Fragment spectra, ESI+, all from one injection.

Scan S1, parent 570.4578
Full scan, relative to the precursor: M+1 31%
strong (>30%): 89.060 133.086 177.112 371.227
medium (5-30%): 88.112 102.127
Main product ions: 371.227 C16H35O9+, 177.112 C8H17O4+, 133.086 C6H13O3+, 89.060 C4H9O2+. The ion is C29H64NO9+. Class: Organooxygen compounds. Confidence 0.97. RT 19.1 min. Energy setting: 30.

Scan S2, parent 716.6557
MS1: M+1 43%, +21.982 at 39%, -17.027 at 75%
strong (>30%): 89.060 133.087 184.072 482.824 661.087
Not annotated. RT 19.1 min. Energy setting: 30.

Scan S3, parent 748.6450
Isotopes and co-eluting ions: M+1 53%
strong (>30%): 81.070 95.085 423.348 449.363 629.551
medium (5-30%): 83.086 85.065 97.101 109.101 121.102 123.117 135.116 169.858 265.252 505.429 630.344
Fragments: 629.551 C41H73O4+, 449.363 C28H49O4+, 123.117 C9H15+, 109.101 C8H13+, 95.085 C7H11+, 81.070 C6H9+. Ion C46H86NO6+, likely [M+NH4]+ of C46H82O6; structure open. Class: Glycerolipids. Confidence 0.98. RT 19.2 min. Energy setting: 30.

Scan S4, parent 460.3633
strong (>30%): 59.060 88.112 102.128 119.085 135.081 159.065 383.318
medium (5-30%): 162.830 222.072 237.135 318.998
Fragments: 159.065 C7H11O4+, 135.081 C9H11O+, 119.085 C9H11+. The ion is C25H50NO6+. Confidence 0.96. RT 19.2 min. Energy setting: 30.

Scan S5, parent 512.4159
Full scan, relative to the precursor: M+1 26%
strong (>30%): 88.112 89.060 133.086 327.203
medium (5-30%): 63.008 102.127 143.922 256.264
Fragment formulas: 133.086 C6H13O3+, 89.060 C4H9O2+, 63.008 CH3O3+. The ion is C26H58NO8+. Class: Organooxygen compounds. Confidence 0.99. RT 19.2 min. Energy setting: 30.

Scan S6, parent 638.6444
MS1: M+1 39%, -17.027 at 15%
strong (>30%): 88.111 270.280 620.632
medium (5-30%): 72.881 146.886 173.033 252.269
Peaks explained: 620.632 C41H82NO2+, 252.269 C17H34N+, 88.111 C5H14N+. Ion C41H84NO3+, likely [M+H]+ of C41H83NO3; structure open. Class: Sphingolipids. Confidence 0.97. RT 19.2 min. Energy setting: 30.

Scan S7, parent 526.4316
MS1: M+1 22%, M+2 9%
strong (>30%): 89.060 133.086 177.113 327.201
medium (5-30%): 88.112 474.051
Ion C27H60NO8+, likely [M+NH4]+ of C27H56O8; structure open. Class: Organooxygen compounds. Confidence 0.97. RT 19.2 min. Energy setting: 30.
Candidates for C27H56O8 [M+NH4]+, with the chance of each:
- 0.19 CCCCCCCCCCCCCOCCOCCOCCOCCOCCOCCOCCO
- 0.10 CCCCCCCCCCCC(C)OCCOCCOCCOCCOCCOCCOCCO (in silico)
- 0.71 not listed

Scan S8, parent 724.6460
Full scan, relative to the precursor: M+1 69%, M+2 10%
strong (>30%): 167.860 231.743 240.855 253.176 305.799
Unknown. RT 19.2 min. Energy setting: 30.

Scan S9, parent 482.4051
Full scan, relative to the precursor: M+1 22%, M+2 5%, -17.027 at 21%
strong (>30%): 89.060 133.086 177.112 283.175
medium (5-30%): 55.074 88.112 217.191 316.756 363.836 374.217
Ion C25H56NO7+, likely [M+NH4]+ of C25H52O7; structure open. Class: Organooxygen compounds. Confidence 0.91. RT 19.2 min. Energy setting: 30.
Candidates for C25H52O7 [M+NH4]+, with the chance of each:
- 0.28 CCCCCCCCCCCCCOCCOCCOCCOCCOCCOCCO
- 0.06 CCCCCCCCCCCC(C)OCCOCCOCCOCCOCCOCCO (in silico)
- 0.66 not listed

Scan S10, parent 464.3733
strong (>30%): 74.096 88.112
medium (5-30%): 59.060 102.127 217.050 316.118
Fragments: 102.127 C6H16N+, 88.112 C5H14N+, 74.096 C4H12N+. The ion is C28H50NO4+. Confidence 0.98. RT 19.2 min. Energy setting: 30.

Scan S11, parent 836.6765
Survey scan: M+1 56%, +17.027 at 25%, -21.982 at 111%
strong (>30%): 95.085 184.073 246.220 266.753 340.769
Unknown. RT 19.2 min. Energy setting: 30.

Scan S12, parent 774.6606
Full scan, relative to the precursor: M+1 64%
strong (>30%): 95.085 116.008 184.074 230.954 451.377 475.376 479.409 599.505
Peaks explained: 451.377 C28H51O4+, 95.085 C7H11+. triacylglycerol; TG 45:4; C48H84O6; [M+NH4]+. RT 19.2 min. Energy setting: 30.

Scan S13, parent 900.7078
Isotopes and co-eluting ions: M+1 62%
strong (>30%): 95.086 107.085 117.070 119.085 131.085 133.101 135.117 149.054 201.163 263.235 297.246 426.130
Peaks explained: 201.163 C15H21+, 131.085 C10H11+, 117.070 C9H9+, 95.086 C7H11+. Tentative composition C58H94NO6+. RT 19.2 min. Energy setting: 30.

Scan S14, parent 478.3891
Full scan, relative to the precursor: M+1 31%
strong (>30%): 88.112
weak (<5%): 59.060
The ion is C29H52NO4+. Confidence 0.97. RT 19.2 min. Energy setting: 30.

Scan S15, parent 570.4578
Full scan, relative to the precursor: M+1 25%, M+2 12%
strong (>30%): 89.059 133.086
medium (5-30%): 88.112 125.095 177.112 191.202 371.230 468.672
Main product ions: 177.112 C8H17O4+, 133.086 C6H13O3+, 89.059 C4H9O2+. Ion C29H64NO9+, likely [M+NH4]+ of C29H60O9; structure open. Class: Organooxygen compounds. Confidence 0.94. RT 19.2 min. Energy setting: 30.
Candidates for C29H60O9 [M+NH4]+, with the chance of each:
- 0.26 CCCCCCCCCCCC(C)OCCOCCOCCOCCOCCOCCOCCOCCO
- 0.14 CCCCCCCCCCCCCOCCOCCOCCOCCOCCOCCOCCOCCO
- 0.04 CCCCCCCCCCC(CC)OCCOCCOCCOCCOCCOCCOCCOCCO (in silico)
- 0.03 CCCCCCC(CCCCCC)OCCOCCOCCOCCOCCOCCOCCOCCO (in silico)
- 0.53 not listed

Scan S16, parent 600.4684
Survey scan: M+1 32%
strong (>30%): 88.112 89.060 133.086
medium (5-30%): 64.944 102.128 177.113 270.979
Peaks explained: 133.086 C6H13O3+, 89.060 C4H9O2+. The ion is C30H66NO10+. Class: Organooxygen compounds. Confidence 0.90. RT 19.3 min. Energy setting: 30.

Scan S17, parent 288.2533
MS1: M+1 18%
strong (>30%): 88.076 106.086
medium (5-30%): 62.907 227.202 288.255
Fragment formulas: 106.086 C4H12NO2+, 88.076 C4H10NO+. [M+H]+ of C16H33NO3: Lauryl diethanolamide, CCCCCCCCCCCC(=O)N(CCO)CCO, or an isomer much like it. Class: Fatty Acyls. Confidence 0.99. RT 19.3 min. Energy setting: 30.
Candidates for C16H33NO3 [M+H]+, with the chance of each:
- 0.16 Lauryl diethanolamide, CCCCCCCCCCCC(=O)N(CCO)CCO
- 0.84 not listed

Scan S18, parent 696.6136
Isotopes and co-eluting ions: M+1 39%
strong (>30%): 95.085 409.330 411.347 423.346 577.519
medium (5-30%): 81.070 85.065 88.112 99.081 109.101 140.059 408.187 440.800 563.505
Peaks explained: 577.519 C37H69O4+, 423.346 C26H47O4+, 411.347 C25H47O4+, 409.330 C25H45O4+. The ion is C42H82NO6+. Class: Glycerolipids. Confidence 0.99. RT 19.3 min. Energy setting: 30.

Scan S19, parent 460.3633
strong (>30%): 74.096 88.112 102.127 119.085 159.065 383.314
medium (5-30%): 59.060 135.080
Assigned ions: 383.314 C23H43O4+, 159.065 C7H11O4+, 135.080 C9H11O+, 119.085 C9H11+. The ion is C25H50NO6+. Confidence 0.96. RT 19.3 min. Energy setting: 30.

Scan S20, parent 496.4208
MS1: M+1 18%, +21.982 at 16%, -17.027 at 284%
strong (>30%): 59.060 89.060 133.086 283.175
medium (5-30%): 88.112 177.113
The ion is C26H58NO7+. Confidence 0.92. RT 19.3 min. Energy setting: 30.

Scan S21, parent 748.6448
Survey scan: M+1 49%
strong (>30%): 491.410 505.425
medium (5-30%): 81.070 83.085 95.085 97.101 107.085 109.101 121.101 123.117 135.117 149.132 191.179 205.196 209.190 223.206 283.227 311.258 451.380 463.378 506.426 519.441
Fragment formulas: 519.441 C33H59O4+, 505.425 C32H57O4+, 491.410 C31H55O4+, 121.101 C9H13+. Lipid: TG 43:3 (C46H82O6, [M+NH4]+). RT 19.3 min. Energy setting: 30.

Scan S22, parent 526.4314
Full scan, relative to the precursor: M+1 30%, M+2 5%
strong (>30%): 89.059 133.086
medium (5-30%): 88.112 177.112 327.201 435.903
Ion C27H60NO8+, likely [M+NH4]+ of C27H56O8; structure open. Class: Organooxygen compounds. Confidence 0.97. RT 19.3 min. Energy setting: 30.
Candidates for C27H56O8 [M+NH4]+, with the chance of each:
- 0.19 CCCCCCCCCCCCCOCCOCCOCCOCCOCCOCCOCCO
- 0.10 CCCCCCCCCCCC(C)OCCOCCOCCOCCOCCOCCOCCO (in silico)
- 0.71 not listed

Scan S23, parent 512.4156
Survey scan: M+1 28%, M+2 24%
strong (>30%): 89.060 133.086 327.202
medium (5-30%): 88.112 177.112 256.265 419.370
Main product ions: 133.086 C6H13O3+, 89.060 C4H9O2+. The ion is C26H58NO8+. Class: Organooxygen compounds. Confidence 0.99. RT 19.3 min. Energy setting: 30.

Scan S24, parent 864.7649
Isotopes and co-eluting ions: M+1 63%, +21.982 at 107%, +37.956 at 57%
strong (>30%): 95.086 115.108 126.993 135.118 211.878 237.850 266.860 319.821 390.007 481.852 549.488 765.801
Not annotated. RT 19.3 min. Energy setting: 30.

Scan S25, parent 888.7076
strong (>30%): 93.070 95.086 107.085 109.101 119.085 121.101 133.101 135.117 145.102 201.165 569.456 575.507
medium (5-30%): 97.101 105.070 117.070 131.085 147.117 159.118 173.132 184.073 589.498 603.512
Main product ions: 569.456 C37H61O4+, 145.102 C11H13+, 135.117 C10H15+, 133.101 C10H13+, 121.101 C9H13+, 95.086 C7H11+. Tentative composition C57H94NO6+. RT 19.3 min. Energy setting: 30.

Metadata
Mass spectrometer: Thermo Orbitrap ID-X Tribrid
Study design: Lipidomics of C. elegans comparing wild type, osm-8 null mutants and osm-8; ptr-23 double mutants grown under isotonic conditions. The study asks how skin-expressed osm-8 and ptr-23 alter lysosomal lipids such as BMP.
Run type: pooled QC
Method: positive mode lipidomics, C18
Sample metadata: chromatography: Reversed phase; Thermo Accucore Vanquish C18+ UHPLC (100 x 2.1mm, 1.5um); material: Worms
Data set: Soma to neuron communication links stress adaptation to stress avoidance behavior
